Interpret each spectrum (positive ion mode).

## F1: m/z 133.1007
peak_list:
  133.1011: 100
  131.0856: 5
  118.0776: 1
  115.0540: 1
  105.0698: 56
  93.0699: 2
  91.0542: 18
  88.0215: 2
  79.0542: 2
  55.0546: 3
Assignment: Fragment formulas: 105.0698 C8H9+, 93.0699 C7H9+, 91.0542 C7H7+, 55.0546 C4H7+. The ion is C10H13+. Likely class: Benzene and substituted derivatives. Possibly formed in the source. RT 11.6 min.

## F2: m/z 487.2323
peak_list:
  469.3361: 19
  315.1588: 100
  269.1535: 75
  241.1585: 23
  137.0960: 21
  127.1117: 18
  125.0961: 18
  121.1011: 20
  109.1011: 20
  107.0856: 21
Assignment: Peaks explained: 315.1588 C19H23O4+, 269.1535 C18H21O2+, 241.1585 C17H21O+, 107.0856 C8H11+. The ion is C27H35O8+. RT 11.8 min.

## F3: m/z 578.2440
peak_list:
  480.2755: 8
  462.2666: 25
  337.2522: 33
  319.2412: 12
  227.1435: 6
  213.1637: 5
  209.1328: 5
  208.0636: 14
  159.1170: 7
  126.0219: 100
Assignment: Fragment formulas: 337.2522 C24H33O+, 208.0636 C7H14NO4S+, 126.0219 C2H8NO3S+. The ion is C26H44NO9S2+. Likely class: Steroids and steroid derivatives. RT 11.5 min.

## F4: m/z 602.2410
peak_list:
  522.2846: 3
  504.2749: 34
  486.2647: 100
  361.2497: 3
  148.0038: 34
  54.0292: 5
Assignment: C26H45NO9S2, [M+Na]+: CC(CCC(=O)NCCS(=O)(=O)O)C1CCC2C3CCC4CC(OS(=O)(=O)O)CCC4(C)C3CC(O)C12C or an isomer (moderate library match). The spectrum does not separate it from CC(CCC(=O)NCCS(=O)(=O)O)C1CCC2C3C(O)CC4CC(OS(=O)(=O)O)CCC4(C)C3CCC12C. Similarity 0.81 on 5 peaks. RT 11.6 min.

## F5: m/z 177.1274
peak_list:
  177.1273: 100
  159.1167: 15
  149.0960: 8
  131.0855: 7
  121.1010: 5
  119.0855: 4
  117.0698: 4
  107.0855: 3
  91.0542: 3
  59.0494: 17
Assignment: Fragment formulas: 159.1167 C12H15+, 149.0960 C10H13O+, 131.0855 C10H11+, 121.1010 C9H13+, 117.0698 C9H9+, 59.0494 C3H7O+. The ion is C12H17O+. RT 11.6 min.

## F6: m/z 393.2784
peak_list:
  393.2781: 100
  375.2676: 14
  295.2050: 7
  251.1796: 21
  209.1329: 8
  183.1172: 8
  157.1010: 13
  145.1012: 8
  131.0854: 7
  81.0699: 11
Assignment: The ion is C27H37O2+. RT 11.5 min.

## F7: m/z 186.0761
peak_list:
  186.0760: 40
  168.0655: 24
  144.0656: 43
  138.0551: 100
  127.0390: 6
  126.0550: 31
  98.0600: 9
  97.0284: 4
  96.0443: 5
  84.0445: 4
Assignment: The ion is C8H12NO4+. Possibly formed in the source. RT 11.5 min.

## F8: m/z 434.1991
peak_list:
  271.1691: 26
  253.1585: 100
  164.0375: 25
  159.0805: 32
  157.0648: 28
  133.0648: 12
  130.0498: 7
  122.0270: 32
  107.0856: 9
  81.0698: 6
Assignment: Fragments: 253.1585 C18H21O+, 159.0805 C11H11O+. Ion C23H32NO5S+, likely [M+H]+ of C23H31NO5S; structure open. Likely class: Steroids and steroid derivatives. RT 11.6 min.

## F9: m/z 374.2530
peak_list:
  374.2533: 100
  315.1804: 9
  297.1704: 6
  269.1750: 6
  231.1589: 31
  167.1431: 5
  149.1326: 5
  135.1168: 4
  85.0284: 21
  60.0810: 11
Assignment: Fragments: 315.1804 C16H27O6+, 297.1704 C16H25O5+, 269.1750 C15H25O4+, 231.1589 C12H23O4+, 85.0284 C4H5O2+, 60.0810 C3H10N+. Fragments are those of a acylcarnitine. Mass fits CAR 12:1;O2, C19H35NO6, as [M+H]+. RT 11.8 min.

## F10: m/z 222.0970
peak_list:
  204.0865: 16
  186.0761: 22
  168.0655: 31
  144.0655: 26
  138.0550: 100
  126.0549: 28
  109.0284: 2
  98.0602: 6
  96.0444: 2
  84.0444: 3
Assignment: N-acetylglucosamine, C8H15NO6, [M+H]+, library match (level 2). SMILES CC(=O)NC1C(O)OC(CO)C(O)C1O The isomer N-Acetyl-D-Mannosamine (CC(=O)NC(C=O)C(O)C(O)C(O)CO) fits about as well. Class: Organic oxygen compounds > Organooxygen compounds. RT 11.6 min.

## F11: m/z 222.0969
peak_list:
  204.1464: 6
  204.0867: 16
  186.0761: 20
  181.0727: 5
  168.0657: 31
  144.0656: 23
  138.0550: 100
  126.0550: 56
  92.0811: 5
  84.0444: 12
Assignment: Assigned ions: 138.0550 C7H8NO2+, 126.0550 C6H8NO2+. Neutral formula C8H15NO6 ([M+H]+); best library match N-acetylglucosamine, SMILES CC(=O)NC1C(O)OC(CO)C(O)C1O. Alternative with the same formula: N-Acetyl-D-Mannosamine (CC(=O)NC(C=O)C(O)C(O)C(O)CO). Belongs to Organic oxygen compounds > Organooxygen compounds. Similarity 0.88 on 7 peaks. RT 11.7 min.

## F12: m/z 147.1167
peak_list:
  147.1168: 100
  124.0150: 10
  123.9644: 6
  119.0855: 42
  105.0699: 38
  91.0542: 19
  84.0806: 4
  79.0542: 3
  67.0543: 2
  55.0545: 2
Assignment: The ion is C11H15+. Possibly formed in the source. RT 11.6 min.

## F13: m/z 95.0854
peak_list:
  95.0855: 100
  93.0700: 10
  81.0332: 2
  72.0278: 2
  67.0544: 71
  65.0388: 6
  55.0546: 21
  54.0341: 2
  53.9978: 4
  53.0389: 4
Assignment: The ion is C7H11+. Possibly formed in the source. RT 11.7 min.

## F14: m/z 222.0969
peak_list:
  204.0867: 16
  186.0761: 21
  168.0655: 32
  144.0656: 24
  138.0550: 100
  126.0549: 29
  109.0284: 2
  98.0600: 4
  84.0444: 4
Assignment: Fragments: 168.0655 C8H10NO3+, 144.0656 C6H10NO3+, 138.0550 C7H8NO2+, 126.0549 C6H8NO2+. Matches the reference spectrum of N-acetylglucosamine. Formula C8H15NO6, ion [M+H]+, structure CC(=O)NC1C(O)OC(CO)C(O)C1O. The spectrum does not separate it from N-Acetyl-D-Mannosamine (CC(=O)NC(C=O)C(O)C(O)C(O)CO). RT 11.4 min.

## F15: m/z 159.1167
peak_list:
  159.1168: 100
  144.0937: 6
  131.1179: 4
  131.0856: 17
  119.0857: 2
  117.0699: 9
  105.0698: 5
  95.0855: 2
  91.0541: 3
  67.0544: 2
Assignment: The ion is C12H15+. RT 11.7 min.

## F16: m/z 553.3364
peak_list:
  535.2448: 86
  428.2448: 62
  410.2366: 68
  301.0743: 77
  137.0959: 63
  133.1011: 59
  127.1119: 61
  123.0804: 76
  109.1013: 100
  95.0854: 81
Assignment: The ion is C30H49O9+. RT 11.5 min.
Chance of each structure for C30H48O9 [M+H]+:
  CCC(O)C(C)C1OC1CC(C)C=CC=C(C)C1OC(=O)CC(O)CC(O)C(C)(O)C(OC(C)=O)C=CC1C, p=0.11
  none of these, p=0.89

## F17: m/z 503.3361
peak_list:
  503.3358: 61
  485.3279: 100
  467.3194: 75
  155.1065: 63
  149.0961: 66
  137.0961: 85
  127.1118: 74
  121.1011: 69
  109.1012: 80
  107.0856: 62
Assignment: The ion is C30H47O6+. RT 11.4 min.

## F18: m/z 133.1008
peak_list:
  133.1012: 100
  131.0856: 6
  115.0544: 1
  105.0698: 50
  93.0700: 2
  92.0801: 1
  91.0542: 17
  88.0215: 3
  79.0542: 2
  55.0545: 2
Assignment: Fragment formulas: 105.0698 C8H9+, 93.0700 C7H9+, 91.0542 C7H7+. The ion is C10H13+. RT 11.8 min.

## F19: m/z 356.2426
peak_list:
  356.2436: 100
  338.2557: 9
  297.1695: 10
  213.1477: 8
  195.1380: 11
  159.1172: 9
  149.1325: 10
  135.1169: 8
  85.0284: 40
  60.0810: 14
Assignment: acylcarnitine; CAR 12:2;O; C19H33NO5; [M+H]+. RT 11.6 min.

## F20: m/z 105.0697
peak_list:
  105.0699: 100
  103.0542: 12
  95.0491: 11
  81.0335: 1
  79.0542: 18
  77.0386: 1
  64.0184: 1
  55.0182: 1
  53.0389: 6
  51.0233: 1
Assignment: The ion is C8H9+. RT 11.8 min.

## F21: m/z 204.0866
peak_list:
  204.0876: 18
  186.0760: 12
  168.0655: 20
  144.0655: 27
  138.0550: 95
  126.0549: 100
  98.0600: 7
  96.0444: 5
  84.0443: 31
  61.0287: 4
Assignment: Main product ions: 138.0550 C7H8NO2+, 126.0549 C6H8NO2+. Putatively N-acetylglucosamine (C8H15NO6, [M+H-H2O]+): CC(=O)NC1C(O)OC(CO)C(O)C1O A positional isomer or stereoisomer could give the same spectrum. Belongs to Organooxygen compounds. RT 11.5 min.

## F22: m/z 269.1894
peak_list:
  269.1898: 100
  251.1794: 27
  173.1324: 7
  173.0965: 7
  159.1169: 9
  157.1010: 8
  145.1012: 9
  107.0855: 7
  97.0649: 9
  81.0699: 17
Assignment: The ion is C19H25O+. RT 11.4 min.

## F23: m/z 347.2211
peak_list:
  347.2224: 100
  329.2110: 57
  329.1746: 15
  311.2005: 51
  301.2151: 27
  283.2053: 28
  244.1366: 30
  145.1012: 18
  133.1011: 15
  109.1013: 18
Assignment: The ion is C21H31O4+. RT 11.4 min.

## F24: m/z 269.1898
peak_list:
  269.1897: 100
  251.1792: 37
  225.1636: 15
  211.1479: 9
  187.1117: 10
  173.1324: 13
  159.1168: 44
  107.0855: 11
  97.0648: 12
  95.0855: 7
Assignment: The ion is C19H25O+. RT 11.6 min.

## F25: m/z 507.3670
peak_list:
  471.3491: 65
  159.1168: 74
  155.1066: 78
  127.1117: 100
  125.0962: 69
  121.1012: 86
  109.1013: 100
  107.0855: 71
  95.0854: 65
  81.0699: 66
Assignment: The ion is C30H51O6+. Likely class: Prenol lipids. RT 11.7 min.

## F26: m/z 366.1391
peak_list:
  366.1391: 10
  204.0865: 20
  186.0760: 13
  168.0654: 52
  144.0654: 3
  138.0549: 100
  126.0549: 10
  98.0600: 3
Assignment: Level 2: Gal.beta.1-4GlcNAc | C14H25NO11 | [M+H-H2O]+ | CC(=O)NC1C(O)OC(CO)C(OC2OC(CO)C(O)C(O)C2O)C1O The spectrum does not separate it from Glycan Lacto-N-biose (CC(=O)NC1C(O)OC(CO)C(O)C1OC1OC(CO)C(O)C(O)C1O). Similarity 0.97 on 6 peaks. RT 11.7 min.

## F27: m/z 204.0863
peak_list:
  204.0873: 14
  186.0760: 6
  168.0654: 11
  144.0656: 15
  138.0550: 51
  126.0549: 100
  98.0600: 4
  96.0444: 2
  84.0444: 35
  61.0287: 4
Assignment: The ion is C8H14NO5+. Likely class: Organooxygen compounds. RT 11.7 min.

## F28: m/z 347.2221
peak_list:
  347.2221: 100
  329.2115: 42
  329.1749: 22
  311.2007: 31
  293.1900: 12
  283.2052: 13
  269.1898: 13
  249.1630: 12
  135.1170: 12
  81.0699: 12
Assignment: The ion is C21H31O4+. RT 11.6 min.

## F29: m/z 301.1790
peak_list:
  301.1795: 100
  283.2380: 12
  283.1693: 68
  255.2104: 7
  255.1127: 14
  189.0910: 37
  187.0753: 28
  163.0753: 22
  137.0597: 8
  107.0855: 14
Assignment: The ion is C19H25O3+. RT 11.8 min.

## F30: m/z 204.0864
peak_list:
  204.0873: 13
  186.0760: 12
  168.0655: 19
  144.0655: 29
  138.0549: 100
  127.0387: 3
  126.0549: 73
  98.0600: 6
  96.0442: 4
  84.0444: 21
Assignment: The ion is C8H14NO5+. Likely class: Organooxygen compounds. May be an in-source fragment of F26. RT 11.6 min.

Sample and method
Sample origin: Homo sapiens
Sample metadata: material: meconium; method: LC-MS/MS positive, data-dependent MS2 setting IE1
Title: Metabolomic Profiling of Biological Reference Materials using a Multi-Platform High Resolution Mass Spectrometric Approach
